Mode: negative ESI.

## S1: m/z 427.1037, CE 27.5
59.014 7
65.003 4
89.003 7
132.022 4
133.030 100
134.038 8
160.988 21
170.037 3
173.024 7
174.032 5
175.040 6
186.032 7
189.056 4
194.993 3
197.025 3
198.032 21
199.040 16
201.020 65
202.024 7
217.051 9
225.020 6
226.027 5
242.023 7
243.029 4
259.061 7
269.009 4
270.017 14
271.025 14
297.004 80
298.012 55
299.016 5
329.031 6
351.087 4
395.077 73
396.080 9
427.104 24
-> Likely formula C22H20O9 ([M-H]-, ion C22H19O9-). Confidence 0.98.
Assigned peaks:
- 59.014: C2H3O2-
- 133.030: C8H5O2-
- 175.040: C10H7O3-
- 189.056: C11H9O3-
- 199.040: C12H7O3-
- 217.051: C12H9O4-
- 243.029: C13H7O5- (loss of C9H12O4)
- 259.061: C14H11O5- (loss of C8H8O4)
- 329.031: C16H9O8- (loss of C6H10O)
- 395.077: C21H15O8- (loss of CH4O)
- 427.104: C22H19O9- precursor

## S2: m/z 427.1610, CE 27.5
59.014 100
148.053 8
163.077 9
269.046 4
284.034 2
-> Ion formula C20H27O10-; adduct and structure open. Confidence 0.99.
Assigned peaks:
- 59.014: C2H3O2-
- 163.077: C10H11O2-

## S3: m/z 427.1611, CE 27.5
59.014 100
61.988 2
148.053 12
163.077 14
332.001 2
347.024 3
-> Ion formula C20H27O10-; adduct and structure open. Confidence 0.99.
Assigned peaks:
- 59.014: C2H3O2-
- 148.053: C9H8O2-•
- 163.077: C10H11O2-

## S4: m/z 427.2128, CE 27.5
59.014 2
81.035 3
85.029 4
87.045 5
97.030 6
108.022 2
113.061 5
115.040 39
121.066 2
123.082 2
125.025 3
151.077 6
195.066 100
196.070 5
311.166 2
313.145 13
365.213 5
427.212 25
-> Likely formula C25H32O6 ([M-H]-, ion C25H31O6-). Confidence 0.97.
Assigned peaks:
- 87.045: C4H7O2-
- 97.030: C5H5O2-
- 113.061: C6H9O2-
- 115.040: C5H7O3-
- 151.077: C9H11O2-
- 195.066: C10H11O4-
- 313.145: C19H21O4- (loss of C6H10O2)
- 365.213: C24H29O3- (loss of CH2O3)
- 427.212: C25H31O6- precursor

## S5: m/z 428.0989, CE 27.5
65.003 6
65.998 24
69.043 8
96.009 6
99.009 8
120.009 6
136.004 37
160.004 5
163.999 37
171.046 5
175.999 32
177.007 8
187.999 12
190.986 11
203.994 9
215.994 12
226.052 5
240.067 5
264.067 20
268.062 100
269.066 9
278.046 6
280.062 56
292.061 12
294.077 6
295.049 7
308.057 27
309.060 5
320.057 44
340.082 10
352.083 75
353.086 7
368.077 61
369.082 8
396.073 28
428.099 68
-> Ion formula C21H18NO9-; adduct and structure open. Confidence 0.99.
Assigned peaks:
- 65.003: C4HO-
- 65.998: C3NO-
- 96.009: C4H2NO2-
- 99.009: C4H3O3-
- 171.046: C11H7O2-
- 226.052: C13H8NO3-
- 240.067: C14H10NO3- (loss of C7H8O6)
- 264.067: C16H10NO3- (loss of C5H8O6)
- 268.062: C15H10NO4- (loss of C6H8O5)
- 280.062: C16H10NO4- (loss of C5H8O5)
- 292.061: C17H10NO4- (loss of C4H8O5)
- 294.077: C17H12NO4- (loss of C4H6O5)
- 308.057: C17H10NO5- (loss of C4H8O4)
- 320.057: C18H10NO5- (loss of C3H8O4)
- 340.082: C18H14NO6- (loss of C3H4O3)
- 352.083: C19H14NO6- (loss of C2H4O3)
- 368.077: C19H14NO7- (loss of C2H4O2)
- 396.073: C20H14NO8- (loss of CH4O)
- 428.099: C21H18NO9- precursor

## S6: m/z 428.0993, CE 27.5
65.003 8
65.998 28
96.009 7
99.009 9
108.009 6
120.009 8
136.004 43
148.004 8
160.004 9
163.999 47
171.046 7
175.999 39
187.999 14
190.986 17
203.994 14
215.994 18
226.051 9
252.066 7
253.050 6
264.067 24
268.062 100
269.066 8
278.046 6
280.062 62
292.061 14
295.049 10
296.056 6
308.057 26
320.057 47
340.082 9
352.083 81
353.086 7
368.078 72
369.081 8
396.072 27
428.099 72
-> Ion formula C21H18NO9-; adduct and structure open. Confidence 0.99.
Assigned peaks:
- 65.003: C4HO-
- 65.998: C3NO-
- 96.009: C4H2NO2-
- 99.009: C4H3O3-
- 171.046: C11H7O2-
- 226.051: C13H8NO3-
- 252.066: C15H10NO3- (loss of C6H8O6)
- 253.050: C15H9O4- (loss of C6H9NO5)
- 264.067: C16H10NO3- (loss of C5H8O6)
- 268.062: C15H10NO4- (loss of C6H8O5)
- 280.062: C16H10NO4- (loss of C5H8O5)
- 295.049: C16H9NO5-•
- 308.057: C17H10NO5- (loss of C4H8O4)
- 320.057: C18H10NO5- (loss of C3H8O4)
- 340.082: C18H14NO6- (loss of C3H4O3)
- 352.083: C19H14NO6- (loss of C2H4O3)
- 368.078: C19H14NO7- (loss of C2H4O2)
- 396.072: C20H14NO8- (loss of CH4O)
- 428.099: C21H18NO9- precursor

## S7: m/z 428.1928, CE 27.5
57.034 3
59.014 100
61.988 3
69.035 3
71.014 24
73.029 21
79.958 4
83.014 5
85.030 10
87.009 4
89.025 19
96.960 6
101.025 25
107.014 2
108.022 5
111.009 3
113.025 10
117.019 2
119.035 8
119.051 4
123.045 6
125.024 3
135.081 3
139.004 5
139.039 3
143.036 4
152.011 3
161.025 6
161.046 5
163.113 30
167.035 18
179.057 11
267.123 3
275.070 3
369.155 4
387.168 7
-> Ion formula C20H30NO9-; adduct and structure open. Confidence 0.95.
Assigned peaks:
- 59.014: C2H3O2-
- 71.014: C3H3O2-
- 73.029: C3H5O2-
- 83.014: C4H3O2-
- 85.030: C4H5O2-
- 89.025: C3H5O3-
- 101.025: C4H5O3-
- 113.025: C5H5O3-
- 119.035: C4H7O4-
- 123.045: C7H7O2-
- 143.036: C6H7O4-
- 161.025: C9H5O3-
- 161.046: C6H9O5-
- 163.113: C11H15O-
- 167.035: C8H7O4-
- 179.057: C6H11O6-

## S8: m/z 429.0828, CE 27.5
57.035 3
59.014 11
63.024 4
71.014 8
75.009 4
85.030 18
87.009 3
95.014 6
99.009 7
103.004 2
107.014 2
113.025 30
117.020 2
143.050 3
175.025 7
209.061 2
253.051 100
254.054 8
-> [M-H]-, C21H18O10, O1C(Oc2cc(O)c3c(=O)cc(-c4ccccc4)oc3c2)C(O)C(O)C(O)C1C(=O)O, 3,4,5-trihydroxy-6-(5-hydroxy-4-oxo-2-phenylchromen-7-yl)oxyoxane-2-carboxylic acid [level 2] The isomer Chrysophanol glucuronide (Cc1cc(O)c2c(c1)C(=O)c1cccc(OC3OC(C(=O)O)C(O)C(O)C3O)c1C2=O) fits about as well. (Flavonoids). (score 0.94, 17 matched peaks).
Assigned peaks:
- 57.035: C3H5O-
- 59.014: C2H3O2-
- 71.014: C3H3O2-
- 75.009: C2H3O3-
- 85.030: C4H5O2-
- 87.009: C3H3O3-
- 95.014: C5H3O2-
- 99.009: C4H3O3-
- 103.004: C3H3O4-
- 113.025: C5H5O3-
- 117.020: C4H5O4-
- 175.025: C6H7O6-
- 253.051: C15H9O4- (loss of C6H8O6)

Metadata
Study organism: Scutellaria barbata
Acquired on: Q Exactive
Data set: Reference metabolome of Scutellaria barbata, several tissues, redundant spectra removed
